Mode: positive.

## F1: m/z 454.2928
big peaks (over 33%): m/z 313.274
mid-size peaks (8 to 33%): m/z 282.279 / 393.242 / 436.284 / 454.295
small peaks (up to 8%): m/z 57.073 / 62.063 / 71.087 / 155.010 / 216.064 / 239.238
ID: Level 3: LPE 16:0 | C21H44NO7P | [M+H]+. Elutes at 8.3 min.
Annotated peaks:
  454.295: C21H45NO7P+ (precursor)
  436.284: C21H43NO6P+ loss of H2O
  393.242: C19H38O6P+ loss of C2H7NO
  313.274: C19H37O3+
  282.279: C18H36NO+
  155.010: C3H8O5P+

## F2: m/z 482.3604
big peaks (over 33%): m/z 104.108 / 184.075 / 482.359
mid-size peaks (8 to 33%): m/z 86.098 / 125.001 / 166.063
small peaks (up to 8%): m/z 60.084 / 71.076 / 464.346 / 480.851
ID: [M+H]+ of LPC O-16:0, C24H52NO6P; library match, given at the level the spectrum supports. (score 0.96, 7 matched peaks). Elutes at 8.5 min.
Annotated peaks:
  482.359: C24H53NO6P+ (precursor)
  184.075: C5H15NO4P+
  166.063: C5H13NO3P+
  125.001: C2H6O4P+
  104.108: C5H14NO+

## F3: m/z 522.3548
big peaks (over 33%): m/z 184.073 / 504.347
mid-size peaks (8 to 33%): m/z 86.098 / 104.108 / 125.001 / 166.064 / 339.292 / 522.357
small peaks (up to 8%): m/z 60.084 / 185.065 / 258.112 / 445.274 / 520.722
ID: LPC 18:1, C26H52NO7P, [M+H]+; lysophosphatidylcholine by its class-specific fragments. Elutes at 8.3 min.
Annotated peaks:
  522.357: C26H53NO7P+ (precursor)
  504.347: C26H51NO6P+ loss of H2O
  445.274: C23H42O6P+ loss of C3H11NO
  339.292: C21H39O3+
  184.073: C5H15NO4P+
  166.064: C5H13NO3P+
  125.001: C2H6O4P+
  104.108: C5H14NO+

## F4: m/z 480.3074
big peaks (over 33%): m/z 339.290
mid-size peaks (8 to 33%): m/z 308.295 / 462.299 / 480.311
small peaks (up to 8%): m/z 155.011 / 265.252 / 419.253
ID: [M+H]+ of LPE 18:1, C23H46NO7P (rule-based lipid annotation). Elutes at 8.4 min.
Annotated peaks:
  480.311: C23H47NO7P+ (precursor)
  462.299: C23H45NO6P+ loss of H2O
  339.290: C21H39O3+
  308.295: C20H38NO+

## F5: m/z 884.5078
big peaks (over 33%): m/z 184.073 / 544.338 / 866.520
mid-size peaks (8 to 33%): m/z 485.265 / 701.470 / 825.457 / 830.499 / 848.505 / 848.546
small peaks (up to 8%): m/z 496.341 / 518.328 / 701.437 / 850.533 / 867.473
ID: No confident match or formula. Elutes at 8.4 min.

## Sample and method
Organism or sample type: Homo sapiens
Acquired on: Q-Tof Premier
Study design: Serum metabolomics of human samples analysed by LC-MS on a Q-Tof Premier.
Material: serum
Method: Q-Tof Premier
Study: serum metabolomics
Accession: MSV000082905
